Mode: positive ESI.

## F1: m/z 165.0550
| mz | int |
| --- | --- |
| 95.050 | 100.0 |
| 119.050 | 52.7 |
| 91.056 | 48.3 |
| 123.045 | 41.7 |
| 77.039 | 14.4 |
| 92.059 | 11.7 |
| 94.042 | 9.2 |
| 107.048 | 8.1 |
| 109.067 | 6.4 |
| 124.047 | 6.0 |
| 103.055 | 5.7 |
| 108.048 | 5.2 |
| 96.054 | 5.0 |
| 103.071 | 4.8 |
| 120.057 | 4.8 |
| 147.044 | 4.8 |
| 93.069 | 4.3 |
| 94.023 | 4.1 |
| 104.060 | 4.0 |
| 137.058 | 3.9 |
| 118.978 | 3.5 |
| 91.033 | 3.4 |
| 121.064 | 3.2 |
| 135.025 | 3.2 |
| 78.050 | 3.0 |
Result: The ion is C9H9O3+. Eluted at 34 s.
Fragment ions: 77.039 C6H5+; 91.056 C7H7+; 95.050 C6H7O+; 103.055 C8H7+; 107.048 C7H7O+; 119.050 C8H7O+; 123.045 C7H7O2+; 147.044 C9H7O2+

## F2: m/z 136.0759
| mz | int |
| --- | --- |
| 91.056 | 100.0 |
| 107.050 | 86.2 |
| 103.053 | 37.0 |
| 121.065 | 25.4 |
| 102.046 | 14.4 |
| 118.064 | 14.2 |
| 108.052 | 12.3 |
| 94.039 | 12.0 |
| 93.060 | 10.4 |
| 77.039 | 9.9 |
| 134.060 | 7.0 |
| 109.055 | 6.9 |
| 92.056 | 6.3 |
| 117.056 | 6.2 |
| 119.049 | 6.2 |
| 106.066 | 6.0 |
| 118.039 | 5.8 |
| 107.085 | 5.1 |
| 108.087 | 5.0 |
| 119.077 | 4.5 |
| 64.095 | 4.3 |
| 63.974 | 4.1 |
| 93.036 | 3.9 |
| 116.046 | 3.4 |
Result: The ion is C8H10NO+. Eluted at 38 s.
Fragment ions: 77.039 C6H5+; 91.056 C7H7+; 102.046 C8H6+•; 106.066 C7H8N+; 107.050 C7H7O+; 119.049 C8H7O+

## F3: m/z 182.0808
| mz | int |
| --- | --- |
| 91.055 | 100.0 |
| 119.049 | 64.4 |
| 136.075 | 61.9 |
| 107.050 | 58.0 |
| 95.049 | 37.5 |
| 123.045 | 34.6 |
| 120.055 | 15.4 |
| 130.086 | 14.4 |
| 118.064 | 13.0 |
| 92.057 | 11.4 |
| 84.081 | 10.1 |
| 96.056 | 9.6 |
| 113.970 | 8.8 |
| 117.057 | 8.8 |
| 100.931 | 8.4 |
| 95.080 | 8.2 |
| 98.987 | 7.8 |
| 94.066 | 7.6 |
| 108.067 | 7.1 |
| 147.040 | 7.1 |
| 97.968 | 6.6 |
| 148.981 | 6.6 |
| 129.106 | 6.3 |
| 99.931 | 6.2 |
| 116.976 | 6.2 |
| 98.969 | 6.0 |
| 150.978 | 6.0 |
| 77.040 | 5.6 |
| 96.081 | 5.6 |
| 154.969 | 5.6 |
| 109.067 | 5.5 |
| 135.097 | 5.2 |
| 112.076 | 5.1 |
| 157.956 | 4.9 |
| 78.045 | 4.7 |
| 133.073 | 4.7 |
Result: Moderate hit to Tyrosine, NC(Cc1ccc(O)cc1)C(=O)O; C9H11NO3 as [M+H]+. The formula is firmer than the structure. The spectrum does not separate it from 3-Hydroxyphenylalanine (NC(Cc1cccc(O)c1)C(=O)O). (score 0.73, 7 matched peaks). Eluted at 47 s.
Fragment ions: 77.040 C6H5+; 91.055 C7H7+; 95.049 C6H7O+; 107.050 C7H7O+; 119.049 C8H7O+; 123.045 C7H7O2+; 136.075 C8H10NO+

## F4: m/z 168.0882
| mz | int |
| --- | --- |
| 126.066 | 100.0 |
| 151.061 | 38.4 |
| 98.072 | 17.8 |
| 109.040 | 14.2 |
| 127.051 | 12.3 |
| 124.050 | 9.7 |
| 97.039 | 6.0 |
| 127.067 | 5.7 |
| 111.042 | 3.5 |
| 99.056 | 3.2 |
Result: Likely formula C6H9N5O ([M+H]+, ion C6H10N5O+). Eluted at 66 s.
Fragment ions: 97.039 C4H5N2O+; 109.040 C5H5N2O+; 124.050 C5H6N3O+; 126.066 C5H8N3O+; 151.061 C6H7N4O+

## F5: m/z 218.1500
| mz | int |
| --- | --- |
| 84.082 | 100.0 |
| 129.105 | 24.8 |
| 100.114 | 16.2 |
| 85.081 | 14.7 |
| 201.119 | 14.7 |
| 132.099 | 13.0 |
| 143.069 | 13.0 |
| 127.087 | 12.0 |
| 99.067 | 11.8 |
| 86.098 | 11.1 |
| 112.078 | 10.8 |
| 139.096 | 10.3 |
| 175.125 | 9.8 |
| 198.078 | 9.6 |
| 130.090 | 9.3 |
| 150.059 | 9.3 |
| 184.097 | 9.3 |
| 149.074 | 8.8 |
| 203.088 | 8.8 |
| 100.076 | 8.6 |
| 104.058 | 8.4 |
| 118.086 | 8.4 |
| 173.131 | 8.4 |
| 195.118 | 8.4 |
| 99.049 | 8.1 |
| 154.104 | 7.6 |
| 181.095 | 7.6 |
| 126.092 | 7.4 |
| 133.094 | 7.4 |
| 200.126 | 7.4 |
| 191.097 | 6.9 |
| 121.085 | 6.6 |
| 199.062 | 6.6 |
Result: The ion is C9H20N3O3+. Eluted at 69 s.
Fragment ions: 84.082 C5H10N+; 86.098 C5H12N+; 100.076 C5H10NO+; 118.086 C5H12NO2+; 126.092 C7H12NO+; 127.087 C6H11N2O+

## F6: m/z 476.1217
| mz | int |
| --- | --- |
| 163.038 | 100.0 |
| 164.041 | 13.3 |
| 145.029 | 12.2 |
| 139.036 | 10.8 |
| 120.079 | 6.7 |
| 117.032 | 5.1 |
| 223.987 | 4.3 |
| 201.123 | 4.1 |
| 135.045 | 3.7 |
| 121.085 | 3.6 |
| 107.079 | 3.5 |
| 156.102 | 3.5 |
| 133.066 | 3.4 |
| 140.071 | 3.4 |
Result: The ion is C19H26NO11S+. Likely class: Carboxylic acids and derivatives. Eluted at 87 s.
Fragment ions: 145.029 C9H5O2+; 163.038 C9H7O3+; 223.987 C5H6NO7S+

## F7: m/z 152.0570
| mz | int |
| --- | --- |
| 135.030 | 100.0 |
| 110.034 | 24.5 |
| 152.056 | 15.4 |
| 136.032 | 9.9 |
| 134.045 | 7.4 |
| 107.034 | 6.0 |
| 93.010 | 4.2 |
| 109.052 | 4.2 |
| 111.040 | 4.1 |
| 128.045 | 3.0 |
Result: C5H5N5O, seen as [M+H]+. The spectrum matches guanine, Nc1nc(=O)c2[nH]cnc2[nH]1 (MSI level 2). Could also be Isoguanine (Nc1nc(=O)[nH]c2nc[nH]c12). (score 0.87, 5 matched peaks). Eluted at 88 s.
Fragment ions: 109.052 C4H5N4+; 110.034 C4H4N3O+; 135.030 C5H3N4O+; 152.056 C5H6N5O+ precursor

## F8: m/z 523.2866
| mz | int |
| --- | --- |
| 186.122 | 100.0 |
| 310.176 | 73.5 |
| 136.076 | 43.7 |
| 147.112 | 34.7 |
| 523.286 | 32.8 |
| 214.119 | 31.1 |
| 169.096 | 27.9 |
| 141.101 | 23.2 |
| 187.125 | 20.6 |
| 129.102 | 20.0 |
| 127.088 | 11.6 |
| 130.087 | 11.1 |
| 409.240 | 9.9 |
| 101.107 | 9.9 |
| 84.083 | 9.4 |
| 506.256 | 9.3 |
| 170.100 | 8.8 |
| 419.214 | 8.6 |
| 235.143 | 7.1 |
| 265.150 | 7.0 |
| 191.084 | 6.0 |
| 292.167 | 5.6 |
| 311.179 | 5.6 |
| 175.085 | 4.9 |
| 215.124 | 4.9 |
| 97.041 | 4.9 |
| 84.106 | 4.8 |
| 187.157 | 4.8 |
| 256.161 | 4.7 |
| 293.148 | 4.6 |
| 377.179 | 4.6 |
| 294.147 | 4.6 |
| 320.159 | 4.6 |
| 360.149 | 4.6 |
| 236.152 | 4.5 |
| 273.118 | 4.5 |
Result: Likely formula C24H38N6O7 ([M+H]+, ion C24H39N6O7+). Eluted at 128 s.
Possible structures for C24H38N6O7 [M+H]+ (probability): CC(C)C(NC(=O)C(N)CC(N)=O)C(=O)NC(Cc1ccc(O)cc1)C(=O)NC(CCCCN)C(=O)O (in silico) 0.19; not listed 0.81
Fragment ions: 97.041 C4H5N2O+; 101.107 C5H13N2+; 130.087 C6H12NO2+; 136.076 C8H10NO+; 147.112 C6H15N2O2+; 169.096 C6H11N5O+•; 214.119 C9H16N3O3+; 235.143 C13H19N2O2+; 236.152 C11H18N5O+; 256.161 C7H22N5O5+; 265.150 C9H21N4O5+; 273.118 C10H17N4O5+; 292.167 C15H22N3O3+; 310.176 C15H24N3O4+; 360.149 C13H22N5O7+; 409.240 C15H33N6O7+; 523.286 C24H39N6O7+ precursor

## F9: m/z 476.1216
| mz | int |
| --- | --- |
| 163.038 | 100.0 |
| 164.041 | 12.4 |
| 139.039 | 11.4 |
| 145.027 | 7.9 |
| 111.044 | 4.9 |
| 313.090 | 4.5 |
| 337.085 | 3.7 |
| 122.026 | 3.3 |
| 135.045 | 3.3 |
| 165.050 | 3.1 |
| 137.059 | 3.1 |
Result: The ion is C19H26NO11S+. Eluted at 132 s.
Fragment ions: 111.044 C6H7O2+; 139.039 C7H7O3+; 145.027 C9H5O2+; 163.038 C9H7O3+; 313.090 C18H17O3S+

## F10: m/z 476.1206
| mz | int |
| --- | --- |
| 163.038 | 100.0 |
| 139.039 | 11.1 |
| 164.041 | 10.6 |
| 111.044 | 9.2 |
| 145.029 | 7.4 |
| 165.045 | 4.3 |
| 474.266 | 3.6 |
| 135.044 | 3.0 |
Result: The ion is C19H26NO11S+. Eluted at 134 s.
Fragment ions: 111.044 C6H7O2+; 139.039 C7H7O3+; 145.029 C9H5O2+; 163.038 C9H7O3+

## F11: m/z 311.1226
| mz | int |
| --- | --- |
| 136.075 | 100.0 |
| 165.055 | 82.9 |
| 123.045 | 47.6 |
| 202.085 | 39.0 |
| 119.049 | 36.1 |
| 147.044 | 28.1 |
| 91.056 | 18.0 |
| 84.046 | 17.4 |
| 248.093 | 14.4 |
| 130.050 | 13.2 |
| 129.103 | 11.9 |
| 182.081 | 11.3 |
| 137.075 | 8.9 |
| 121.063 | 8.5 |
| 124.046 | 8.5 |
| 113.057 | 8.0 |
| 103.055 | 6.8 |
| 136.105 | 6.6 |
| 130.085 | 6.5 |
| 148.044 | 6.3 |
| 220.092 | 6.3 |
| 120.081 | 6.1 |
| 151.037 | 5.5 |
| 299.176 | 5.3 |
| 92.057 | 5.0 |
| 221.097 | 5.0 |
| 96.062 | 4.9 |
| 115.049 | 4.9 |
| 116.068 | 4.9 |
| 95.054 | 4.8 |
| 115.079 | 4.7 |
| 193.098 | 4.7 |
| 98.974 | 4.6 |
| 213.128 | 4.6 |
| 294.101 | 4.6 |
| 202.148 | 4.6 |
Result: C14H18N2O6, [M+H]+: Glutamyltyrosine or an isomer (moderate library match). NC(CCC(=O)NC(Cc1ccc(O)cc1)C(=O)O)C(=O)O. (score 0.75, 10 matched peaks). Eluted at 153 s.
Fragment ions: 119.049 C8H7O+; 123.045 C7H7O2+; 130.050 C5H8NO3+; 136.075 C8H10NO+; 147.044 C9H7O2+; 165.055 C9H9O3+; 182.081 C9H12NO3+; 202.085 C12H12NO2+; 248.093 C13H14NO4+

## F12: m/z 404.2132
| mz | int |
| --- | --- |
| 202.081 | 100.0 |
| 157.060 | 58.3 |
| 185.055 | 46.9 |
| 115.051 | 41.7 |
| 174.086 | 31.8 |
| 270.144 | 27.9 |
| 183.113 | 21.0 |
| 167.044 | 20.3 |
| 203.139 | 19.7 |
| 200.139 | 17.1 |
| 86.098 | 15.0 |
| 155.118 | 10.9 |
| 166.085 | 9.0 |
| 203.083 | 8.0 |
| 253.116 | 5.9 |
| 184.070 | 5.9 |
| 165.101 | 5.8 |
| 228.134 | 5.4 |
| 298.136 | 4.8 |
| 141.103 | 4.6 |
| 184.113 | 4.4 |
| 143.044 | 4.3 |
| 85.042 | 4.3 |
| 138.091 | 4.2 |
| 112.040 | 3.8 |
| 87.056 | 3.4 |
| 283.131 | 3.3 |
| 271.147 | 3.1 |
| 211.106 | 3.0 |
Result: Likely formula C16H29N5O7 ([M+H]+, ion C16H30N5O7+). Eluted at 155 s.
Possible structures for C16H29N5O7 [M+H]+ (probability): CC(C)CC(NC(=O)C(CC(N)=O)NC(=O)C(N)CO)C(=O)NC(C)C(=O)O (in silico) 0.12; CCC(C)C(NC(=O)C(CC(N)=O)NC(=O)C(N)CO)C(=O)NC(C)C(=O)O (in silico) 0.04; not listed 0.84
Fragment ions: 115.051 C4H7N2O2+; 138.091 C8H12NO+; 141.103 C7H13N2O+; 155.118 C8H15N2O+; 157.060 C6H9N2O3+; 174.086 C6H12N3O3+; 183.113 C9H15N2O2+; 184.070 C7H10N3O3+; 184.113 C13H14N+; 185.055 C7H9N2O4+; 200.139 C9H18N3O2+; 202.081 C7H12N3O4+; 203.139 C9H19N2O3+; 228.134 C10H18N3O3+; 253.116 C7H17N4O6+; 270.144 C12H20N3O4+; 298.136 C8H20N5O7+

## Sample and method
Organism: Solanum tuberosum
Acquired on: maXis Impact
Preparation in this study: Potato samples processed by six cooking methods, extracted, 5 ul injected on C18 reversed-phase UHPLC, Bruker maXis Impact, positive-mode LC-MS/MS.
Sample: treatment: Baked; flesh color: Red; strain: All Red; material: potato tuber; method: C18 reversed-phase, positive polarity, maXis Impact
Project: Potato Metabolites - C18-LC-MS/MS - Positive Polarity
